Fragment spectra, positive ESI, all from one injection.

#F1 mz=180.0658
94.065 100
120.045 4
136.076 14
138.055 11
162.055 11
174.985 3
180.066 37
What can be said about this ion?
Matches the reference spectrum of 4-Acetamidobenzoic acid. Formula C9H9NO3, ion [M+H]+, structure CC(=O)Nc1ccc(C(=O)O)cc1. (Benzene and substituted derivatives). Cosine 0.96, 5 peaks. It comes off at 1.0 min.
Assigned peaks: 94.065 C6H8N+; 120.045 C7H6NO+; 136.076 C8H10NO+; 138.055 C7H8NO2+; 162.055 C9H8NO2+; 180.066 C9H10NO3+ precursor

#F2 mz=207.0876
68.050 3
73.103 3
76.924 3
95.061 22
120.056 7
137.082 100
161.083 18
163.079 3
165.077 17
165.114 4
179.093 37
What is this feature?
The ion is C9H11N4O2+. It comes off at 10.0 min.
Assigned peaks: 95.061 C5H7N2+; 120.056 C6H6N3+; 137.082 C6H9N4+; 161.083 C8H9N4+; 165.077 C7H9N4O+; 179.093 C8H11N4O+

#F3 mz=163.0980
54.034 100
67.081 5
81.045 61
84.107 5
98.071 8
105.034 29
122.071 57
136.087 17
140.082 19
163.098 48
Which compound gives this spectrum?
The ion is C8H11N4+. It comes off at 8.1 min.
Assigned peaks: 54.034 C3H4N+; 81.045 C4H5N2+; 98.071 C4H8N3+; 122.071 C6H8N3+; 136.087 C7H10N3+; 163.098 C8H11N4+ precursor

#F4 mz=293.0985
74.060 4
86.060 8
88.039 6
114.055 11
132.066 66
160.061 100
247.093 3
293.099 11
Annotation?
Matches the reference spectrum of EDTA. Formula C10H16N2O8, ion [M+H]+, structure O=C(O)CN(CCN(CC(=O)O)CC(=O)O)CC(=O)O. Belongs to Organic acids and derivatives / Carboxylic acids and derivatives. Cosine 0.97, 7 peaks. It comes off at 2.6 min.
Assigned peaks: 74.060 C3H8NO+; 86.060 C4H8NO+; 88.039 C3H6NO2+; 114.055 C5H8NO2+; 132.066 C5H10NO3+; 160.061 C6H10NO4+ from *CCN(CC(=O)O)CC(=O)O; 247.093 C9H15N2O6+; 293.099 C10H17N2O8+ precursor

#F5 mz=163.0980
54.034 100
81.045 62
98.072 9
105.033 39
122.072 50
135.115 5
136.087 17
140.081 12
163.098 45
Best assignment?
The ion is C8H11N4+. It comes off at 9.9 min.
Assigned peaks: 54.034 C3H4N+; 81.045 C4H5N2+; 98.072 C4H8N3+; 122.072 C6H8N3+; 136.087 C7H10N3+; 163.098 C8H11N4+ precursor

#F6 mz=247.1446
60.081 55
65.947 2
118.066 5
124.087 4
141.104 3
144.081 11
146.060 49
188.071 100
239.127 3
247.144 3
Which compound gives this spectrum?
C14H18N2O2, seen as [M+H]+. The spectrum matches Hypaphorine, C[N+](C)(C)C(Cc1c[nH]c2ccccc12)C(=O)[O-] (MSI level 2). (Organic acids and derivatives / Carboxylic acids and derivatives). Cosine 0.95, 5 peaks. It comes off at 1.0 min.
Assigned peaks: 60.081 C3H10N+ protonated trimethylamine; 118.066 C8H8N+ from *c1c[nH]c2ccccc12; 144.081 C10H10N+; 146.060 C9H8NO+; 188.071 C11H10NO2+; 247.144 C14H19N2O2+ precursor

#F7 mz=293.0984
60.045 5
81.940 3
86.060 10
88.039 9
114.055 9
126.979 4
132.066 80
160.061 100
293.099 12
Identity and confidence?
EDTA, C10H16N2O8, [M+H]+, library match (level 2). SMILES O=C(O)CN(CCN(CC(=O)O)CC(=O)O)CC(=O)O. Compound class: Carboxylic acids and derivatives. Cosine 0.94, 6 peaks. It comes off at 3.0 min.
Assigned peaks: 60.045 C2H6NO+; 86.060 C4H8NO+; 88.039 C3H6NO2+; 114.055 C5H8NO2+; 132.066 C5H10NO3+; 160.061 C6H10NO4+ from *CCN(CC(=O)O)CC(=O)O; 293.099 C10H17N2O8+ precursor

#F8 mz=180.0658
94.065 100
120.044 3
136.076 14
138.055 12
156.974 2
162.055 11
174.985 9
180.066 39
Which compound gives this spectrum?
[M+H]+ of 4-Acetamidobenzoic acid (C9H9NO3); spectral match. CC(=O)Nc1ccc(C(=O)O)cc1. Belongs to Benzenoids > Benzene and substituted derivatives. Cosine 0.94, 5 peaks. It comes off at 0.7 min.
Assigned peaks: 94.065 C6H8N+; 120.044 C7H6NO+; 136.076 C8H10NO+; 138.055 C7H8NO2+; 162.055 C9H8NO2+; 180.066 C9H10NO3+ precursor

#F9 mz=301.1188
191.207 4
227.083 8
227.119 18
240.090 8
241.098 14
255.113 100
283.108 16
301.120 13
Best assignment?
Likely formula C16H16N2O4 ([M+H]+, ion C16H17N2O4+). It comes off at 2.8 min.
Assigned peaks: 227.119 C14H15N2O+; 241.098 C14H13N2O2+; 255.113 C15H15N2O2+; 283.108 C16H15N2O3+; 301.120 C16H17N2O4+ precursor
Structure candidates for C16H16N2O4 [M+H]+, most likely first: C=CC1=C(C)C(=CC2=C(C)C(=CCC(=O)O)C(=O)N2)NC1=O (in silico), p=0.05; C=CC1=C(C)C(=O)NC1=CC1=C(C)C(=CCC(=O)O)C(=O)N1 (in silico), p=0.05; something else, p=0.90

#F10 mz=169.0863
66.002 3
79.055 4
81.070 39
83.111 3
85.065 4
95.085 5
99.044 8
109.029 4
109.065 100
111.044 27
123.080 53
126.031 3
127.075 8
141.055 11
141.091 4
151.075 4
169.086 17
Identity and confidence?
Likely formula C9H12O3 ([M+H]+, ion C9H13O3+). It comes off at 2.0 min.
Assigned peaks: 81.070 C6H9+; 85.065 C5H9O+; 95.085 C7H11+; 99.044 C5H7O2+; 109.065 C7H9O+; 111.044 C6H7O2+; 123.080 C8H11O+; 127.075 C7H11O2+; 141.055 C7H9O3+; 151.075 C9H11O2+; 169.086 C9H13O3+ precursor
Structure candidates for C9H12O3 [M+H]+, most likely first: 3-methyl-2-(3-oxobutyl)-2H-furan-5-one, CC(=O)CCC1OC(=O)C=C1C, p=0.24; CC(=O)CCC1=C(C)COC1=O (in silico), p=0.08; 3,5-dimethyl-5-(2-oxopropyl)furan-2-one, CC(=O)CC1(C)C=C(C)C(=O)O1, p=0.05; 2-(3-oxobutyl)cyclopentane-1,3-dione, CC(=O)CCC1C(=O)CCC1=O, p=0.03; something else, p=0.60

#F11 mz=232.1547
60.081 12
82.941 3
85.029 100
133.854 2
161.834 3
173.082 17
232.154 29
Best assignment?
Lipid: CAR 4:0 (C11H21NO4, [M+H]+). It comes off at 0.7 min.
Assigned peaks: 60.081 C3H10N+; 85.029 C4H5O2+; 173.082 C8H13O4+; 232.154 C11H22NO4+ precursor

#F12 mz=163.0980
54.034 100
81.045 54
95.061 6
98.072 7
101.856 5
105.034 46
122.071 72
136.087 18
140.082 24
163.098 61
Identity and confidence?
The ion is C8H11N4+. It comes off at 8.4 min.
Assigned peaks: 54.034 C3H4N+; 81.045 C4H5N2+; 95.061 C5H7N2+; 98.072 C4H8N3+; 122.071 C6H8N3+; 136.087 C7H10N3+; 163.098 C8H11N4+ precursor

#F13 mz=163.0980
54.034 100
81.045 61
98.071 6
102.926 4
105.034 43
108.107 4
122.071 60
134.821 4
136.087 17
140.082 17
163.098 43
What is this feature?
The ion is C8H11N4+. It comes off at 8.9 min.
Assigned peaks: 54.034 C3H4N+; 81.045 C4H5N2+; 98.071 C4H8N3+; 122.071 C6H8N3+; 136.087 C7H10N3+; 163.098 C8H11N4+ precursor

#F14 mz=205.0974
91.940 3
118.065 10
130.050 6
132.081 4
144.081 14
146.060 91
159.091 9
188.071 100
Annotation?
Putatively Tryptophan (C11H12N2O2, [M+H]+): NC(Cc1c[nH]c2ccccc12)C(=O)O The isomer O=C(O)CNCc1c[nH]c2ccccc12 fits about as well. Belongs to Indoles and derivatives. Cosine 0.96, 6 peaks. It comes off at 0.6 min.
Assigned peaks: 118.065 C8H8N+; 132.081 C9H10N+; 144.081 C10H10N+; 146.060 C9H8NO+; 159.091 C10H11N2+; 188.071 C11H10NO2+

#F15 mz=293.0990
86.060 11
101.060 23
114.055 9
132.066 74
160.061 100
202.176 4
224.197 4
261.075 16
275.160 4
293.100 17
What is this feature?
C10H16N2O8, seen as [M+H]+; assigned to EDTA, O=C(O)CN(CCN(CC(=O)O)CC(=O)O)CC(=O)O. Class: Carboxylic acids and derivatives. It comes off at 3.2 min.
Assigned peaks: 86.060 C4H8NO+; 101.060 C5H9O2+; 114.055 C5H8NO2+; 132.066 C5H10NO3+; 160.061 C6H10NO4+ from *CCN(CC(=O)O)CC(=O)O; 293.100 C10H17N2O8+ precursor
Structure candidates for C10H16N2O8 [M+H]+, most likely first: EDTA, O=C(O)CN(CCN(CC(=O)O)CC(=O)O)CC(=O)O, p=0.91; something else, p=0.09

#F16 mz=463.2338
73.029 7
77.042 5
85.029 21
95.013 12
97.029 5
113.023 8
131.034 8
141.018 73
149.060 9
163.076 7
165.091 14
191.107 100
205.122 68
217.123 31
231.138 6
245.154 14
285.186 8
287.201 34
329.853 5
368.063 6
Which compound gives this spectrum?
The ion is C25H35O8+. It comes off at 4.3 min.
Assigned peaks: 73.029 C3H5O2+; 85.029 C4H5O2+; 95.013 C5H3O2+; 97.029 C5H5O2+; 113.023 C5H5O3+; 131.034 C5H7O4+; 141.018 C6H5O4+; 149.060 C9H9O2+; 163.076 C10H11O2+; 165.091 C10H13O2+; 191.107 C12H15O2+; 205.122 C13H17O2+; 217.123 C14H17O2+; 231.138 C15H19O2+; 245.154 C16H21O2+; 285.186 C19H25O2+; 287.201 C19H27O2+

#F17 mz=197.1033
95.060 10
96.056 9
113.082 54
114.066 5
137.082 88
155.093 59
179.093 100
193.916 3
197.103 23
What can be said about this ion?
Likely formula C8H12N4O2 ([M+H]+, ion C8H13N4O2+). It comes off at 10.0 min.
Assigned peaks: 95.060 C5H7N2+; 96.056 C4H6N3+; 113.082 C4H9N4+; 114.066 C4H8N3O+; 137.082 C6H9N4+; 155.093 C6H11N4O+; 179.093 C8H11N4O+; 197.103 C8H13N4O2+ precursor

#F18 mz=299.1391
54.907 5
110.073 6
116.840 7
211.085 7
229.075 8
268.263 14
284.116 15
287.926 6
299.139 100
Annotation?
Unassigned. It comes off at 4.6 min.

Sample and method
Species: Homo sapiens
Instrument: Q Exactive
Material: plasma
Clinical group: osteoarthritis
Dataset: 05122022 Osteoarthritis plasma
MassIVE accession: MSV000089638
